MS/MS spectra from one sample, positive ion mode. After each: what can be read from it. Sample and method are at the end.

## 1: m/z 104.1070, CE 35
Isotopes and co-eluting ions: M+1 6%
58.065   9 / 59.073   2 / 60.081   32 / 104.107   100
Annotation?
The ion is C5H14NO+. Likely class: Organonitrogen compounds. Possibly formed in the source. Estimated probability 1.00. It comes off at 1.0 min.
Peaks:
  104.107 C5H14NO+ (precursor)
  60.081 C3H10N+ (C2H4O lost)
  58.065 C3H8N+ (C2H6O lost)

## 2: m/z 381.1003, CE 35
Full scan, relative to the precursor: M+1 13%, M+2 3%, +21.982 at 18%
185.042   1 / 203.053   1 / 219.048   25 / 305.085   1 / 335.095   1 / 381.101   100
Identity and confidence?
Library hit: Lactobionic acid; C12H22O12; [M+Na]+; O=C(O)C(O)C(O)C(OC1OC(CO)C(O)C(O)C1O)C(O)CO. A positional isomer or stereoisomer could give the same spectrum. Belongs to Fatty Acyls. It comes off at 1.0 min.
Peaks:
  381.101 C12H22NaO12+ (precursor)
  335.095 C11H20NaO10+ (CH2O2 lost)
  305.085 C10H18NaO9+ (C2H4O3 lost)
  219.048 C6H12NaO7+
  203.053 C6H12NaO6+
  185.042 C6H10NaO5+

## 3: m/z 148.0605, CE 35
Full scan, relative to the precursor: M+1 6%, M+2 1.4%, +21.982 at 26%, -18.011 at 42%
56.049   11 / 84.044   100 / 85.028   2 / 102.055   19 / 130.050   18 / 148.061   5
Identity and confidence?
glutamic acid, C5H9NO4, [M+H]+, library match (level 2). SMILES NC(CCC(=O)O)C(=O)O. Belongs to Carboxylic acids and derivatives. It comes off at 1.0 min.
Peaks:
  148.061 C5H10NO4+ (precursor)
  130.050 C5H8NO3+ (H2O lost)
  102.055 C4H8NO2+ (CH2O2 lost)
  85.028 C4H5O2+ (CH5NO2 lost)
  84.044 C4H6NO+ (CH2O2 + H2O lost)
  56.049 C3H6N+ (C2H4O4 lost)

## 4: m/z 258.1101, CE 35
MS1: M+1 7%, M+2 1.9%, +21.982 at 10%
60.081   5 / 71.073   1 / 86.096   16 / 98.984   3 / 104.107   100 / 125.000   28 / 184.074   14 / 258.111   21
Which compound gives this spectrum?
Glycero-3-phosphocholine, C8H20NO6P, [M+H]+, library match (level 2). SMILES C[N+](C)(C)CCOP(=O)([O-])OCC(O)CO. (Lipids and lipid-like molecules / Glycerophospholipids). It comes off at 1.0 min.
Peaks:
  258.111 C8H21NO6P+ (precursor)
  184.074 C5H15NO4P+ (C3H6O2 lost)
  125.000 C2H6O4P+
  104.107 C5H14NO+
  98.984 H4O4P+
  86.096 C5H12N+
  60.081 C3H10N+

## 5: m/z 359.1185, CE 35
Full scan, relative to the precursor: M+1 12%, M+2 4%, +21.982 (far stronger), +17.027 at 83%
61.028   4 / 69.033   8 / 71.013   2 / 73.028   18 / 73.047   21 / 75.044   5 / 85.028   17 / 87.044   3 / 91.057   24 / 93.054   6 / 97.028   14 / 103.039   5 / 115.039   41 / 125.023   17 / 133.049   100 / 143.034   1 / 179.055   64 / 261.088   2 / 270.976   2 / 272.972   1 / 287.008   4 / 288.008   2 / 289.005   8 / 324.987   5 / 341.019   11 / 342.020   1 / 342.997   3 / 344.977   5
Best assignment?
Lactobionic acid, O=C(O)C(O)C(O)C(OC1OC(CO)C(O)C(O)C1O)C(O)CO or a close isomer (C12H22O12, [M+H]+). Likely class: Fatty Acyls. Estimated probability 0.96. It comes off at 1.0 min.
Peaks:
  179.055 C6H11O6+
  133.049 C5H9O4+
  125.023 C6H5O3+
  115.039 C5H7O3+
  103.039 C4H7O3+
  97.028 C5H5O2+
  93.054 C3H9O3+
  85.028 C4H5O2+
  75.044 C3H7O2+
  73.028 C3H5O2+
  69.033 C4H5O+
Ranked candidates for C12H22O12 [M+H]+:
  Lactobionic acid, O=C(O)C(O)C(O)C(OC1OC(CO)C(O)C(O)C1O)C(O)CO (0.31)
  melibionic acid, O=C(O)C(O)C(O)C(O)C(O)COC1OC(CO)C(O)C(O)C1O (0.04)
  not listed (0.65)

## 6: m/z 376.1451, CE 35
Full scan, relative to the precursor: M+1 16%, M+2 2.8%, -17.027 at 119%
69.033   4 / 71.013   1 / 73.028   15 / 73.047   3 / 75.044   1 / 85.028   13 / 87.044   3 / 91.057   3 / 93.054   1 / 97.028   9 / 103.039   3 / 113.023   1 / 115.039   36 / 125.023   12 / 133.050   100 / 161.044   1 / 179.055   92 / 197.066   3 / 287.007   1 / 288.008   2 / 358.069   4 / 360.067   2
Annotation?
Putatively Lactobionic acid (C12H22O12, [M+NH4]+): O=C(O)C(O)C(O)C(OC1OC(CO)C(O)C(O)C1O)C(O)CO Isomers are not excluded. Compound class: Lipids and lipid-like molecules > Fatty Acyls. It comes off at 1.1 min.
Peaks:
  197.066 C6H13O7+
  179.055 C6H11O6+
  161.044 C6H9O5+
  133.050 C5H9O4+
  125.023 C6H5O3+
  115.039 C5H7O3+
  113.023 C5H5O3+
  103.039 C4H7O3+
  97.028 C5H5O2+
  87.044 C4H7O2+
  85.028 C4H5O2+
  73.028 C3H5O2+
  69.033 C4H5O+

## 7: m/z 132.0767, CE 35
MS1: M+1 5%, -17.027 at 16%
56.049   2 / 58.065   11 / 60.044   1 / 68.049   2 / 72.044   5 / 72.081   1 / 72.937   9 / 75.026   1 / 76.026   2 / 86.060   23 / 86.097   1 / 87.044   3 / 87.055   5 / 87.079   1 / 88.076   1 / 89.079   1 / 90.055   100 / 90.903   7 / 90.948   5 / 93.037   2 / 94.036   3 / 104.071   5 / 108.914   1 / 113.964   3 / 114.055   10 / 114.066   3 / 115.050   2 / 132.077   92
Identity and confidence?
Level 3: C4H9N3O2 | [M+H]+ | Creatine or isomer | CN(CC(=O)O)C(=N)N. Class: Organic acids and derivatives / Carboxylic acids and derivatives. It comes off at 1.1 min.
Peaks:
  132.077 C4H10N3O2+ (precursor)
  115.050 C4H7N2O2+ (NH3 lost)
  114.066 C4H8N3O+ (H2O lost)
  90.055 C3H8NO2+ (CH2N2 lost)
  87.055 C3H7N2O+ (CH3NO lost)
  58.065 C3H8N+ (CH2N2O2 lost)

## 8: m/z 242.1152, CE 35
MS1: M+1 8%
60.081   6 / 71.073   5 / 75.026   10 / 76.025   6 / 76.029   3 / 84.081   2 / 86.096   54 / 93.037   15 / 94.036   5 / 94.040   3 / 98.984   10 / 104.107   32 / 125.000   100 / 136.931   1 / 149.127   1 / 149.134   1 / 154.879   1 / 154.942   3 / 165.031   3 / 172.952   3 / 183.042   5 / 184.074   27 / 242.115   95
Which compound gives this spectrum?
The ion is C8H21NO5P+. Estimated probability 0.95. It comes off at 1.2 min.
Peaks:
  242.115 C8H21NO5P+ (precursor)
  184.074 C5H15NO4P+ (C3H6O lost)
  183.042 C5H12O5P+ (C3H9N lost)
  125.000 C2H6O4P+
  104.107 C5H14NO+
  98.984 H4O4P+
  86.096 C5H12N+
  60.081 C3H10N+
Ranked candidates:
  C[N+](C)(C)CCOP(=O)(O)OCCCO as [M+H]+ (0.17)
  CC(O)COP(=O)([O-])OCC[N+](C)(C)C as [M+H]+ (in silico) (0.10)
  CC(CO)OP(=O)([O-])OCC[N+](C)(C)C as [M+H]+ (in silico) (0.05)
  not listed (0.68)

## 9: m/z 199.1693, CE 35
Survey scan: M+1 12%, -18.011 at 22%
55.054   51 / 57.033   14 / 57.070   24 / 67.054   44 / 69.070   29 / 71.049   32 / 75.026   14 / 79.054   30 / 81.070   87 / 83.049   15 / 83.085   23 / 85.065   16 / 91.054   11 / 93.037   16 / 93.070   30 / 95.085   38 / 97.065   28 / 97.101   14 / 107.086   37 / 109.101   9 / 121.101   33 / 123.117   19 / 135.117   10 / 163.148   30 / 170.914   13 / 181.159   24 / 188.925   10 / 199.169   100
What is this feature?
The ion is C12H23O2+. Estimated probability 1.00. It comes off at 1.2 min.
Peaks:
  199.169 C12H23O2+ (precursor)
  181.159 C12H21O+ (H2O lost)
  163.148 C12H19+ (2 H2O lost)
  135.117 C10H15+ (C2H8O2 lost)
  123.117 C9H15+ (C3H8O2 lost)
  121.101 C9H13+ (C3H10O2 lost)
  109.101 C8H13+ (C4H10O2 lost)
  107.086 C8H11+ (C4H12O2 lost)
  97.101 C7H13+
  97.065 C6H9O+
  95.085 C7H11+
  93.070 C7H9+
  91.054 C7H7+
  85.065 C5H9O+
  83.085 C6H11+
  83.049 C5H7O+
  81.070 C6H9+
  79.054 C6H7+
  71.049 C4H7O+
  69.070 C5H9+
  67.054 C5H7+
  57.070 C4H9+
  57.033 C3H5O+
  55.054 C4H7+

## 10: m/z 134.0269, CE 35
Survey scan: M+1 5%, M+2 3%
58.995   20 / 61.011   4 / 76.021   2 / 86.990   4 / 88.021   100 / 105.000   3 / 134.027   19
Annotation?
Thiazolidine-4-carboxylic acid, C4H7NO2S, [M+H]+, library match (level 2). SMILES N1CSCC1C(=O)O. (Carboxylic acids and derivatives). It comes off at 1.2 min.
Peaks:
  134.027 C4H8NO2S+ (precursor)
  105.000 C3H5O2S+ (CH3N lost)
  88.021 C3H6NS+ (CH2O2 lost)
  86.990 C3H3OS+ (CH5NO lost)
  76.021 C2H6NS+ (C2H2O2 lost)
  61.011 C2H5S+ (C2H3NO2 lost)
  58.995 C2H3S+ (C2H5NO2 lost)

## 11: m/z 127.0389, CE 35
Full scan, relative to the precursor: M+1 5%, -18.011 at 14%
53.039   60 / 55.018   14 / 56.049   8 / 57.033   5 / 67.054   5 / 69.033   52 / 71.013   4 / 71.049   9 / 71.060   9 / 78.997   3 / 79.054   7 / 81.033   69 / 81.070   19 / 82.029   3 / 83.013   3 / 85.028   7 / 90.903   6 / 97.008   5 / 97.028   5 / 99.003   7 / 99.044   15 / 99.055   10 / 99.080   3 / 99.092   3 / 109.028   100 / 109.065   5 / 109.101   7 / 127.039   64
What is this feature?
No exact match. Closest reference: 3,4-dihydroxyphenylglycol, OCC(O)c1ccc(O)c(O)c1 ([M+H-H2O]+ 153.0546), shifted by -26.0157 (-C2H2). Ion formula C6H7O3+. The formula is firmer than the structure. It comes off at 1.2 min.
Peaks:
  127.039 C6H7O3+ (precursor)
  109.028 C6H5O2+ (H2O lost)
  99.044 C5H7O2+ (CO lost)
  97.028 C5H5O2+ (CH2O lost)
  85.028 C4H5O2+ (C2H2O lost)
  83.013 C4H3O2+ (C2H4O lost)
  81.033 C5H5O+ (CH2O2 lost)
  71.049 C4H7O+ (C2O2 lost)
  69.033 C4H5O+ (C2H2O2 lost)
  57.033 C3H5O+ (C3H2O2 lost)
  53.039 C4H5+ (C2H2O3 lost)

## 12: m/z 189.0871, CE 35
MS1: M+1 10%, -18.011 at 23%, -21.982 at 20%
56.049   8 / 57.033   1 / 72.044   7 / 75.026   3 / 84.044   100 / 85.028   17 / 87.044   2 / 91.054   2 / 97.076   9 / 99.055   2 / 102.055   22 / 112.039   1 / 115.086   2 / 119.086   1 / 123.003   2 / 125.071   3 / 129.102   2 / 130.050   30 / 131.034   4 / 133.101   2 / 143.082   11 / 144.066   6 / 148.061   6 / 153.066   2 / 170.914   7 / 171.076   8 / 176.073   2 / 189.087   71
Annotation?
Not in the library, but it fragments like N-carbamyl-glutamine (NC(=O)NC(CCC(=O)O)C(=O)O) offset by -1.9793 = +CH2 -O. Ion C7H13N2O4+, neutral C7H12N2O4. The link is tentative. It comes off at 1.3 min.
Peaks:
  189.087 C7H13N2O4+ (precursor)
  171.076 C7H11N2O3+ (H2O lost)
  148.061 C5H10NO4+ (C2H3N lost)
  143.082 C6H11N2O2+ (CH2O2 lost)
  130.050 C5H8NO3+ (C2H5NO lost)
  102.055 C4H8NO2+ (C3H5NO2 lost)
  85.028 C4H5O2+
  84.044 C4H6NO+
  57.033 C3H5O+
  56.049 C3H6N+

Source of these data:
Organism or sample type: Homo sapiens
MS platform: Thermo Orbitrap Fusion Lumos Tribrid
Sample: clinical group: leukemia; method: reversed-phase positive mode; material: pre-infusion CD19 CAR-T cells; sample source: CAR-T cells; outcome: Long term responders
Data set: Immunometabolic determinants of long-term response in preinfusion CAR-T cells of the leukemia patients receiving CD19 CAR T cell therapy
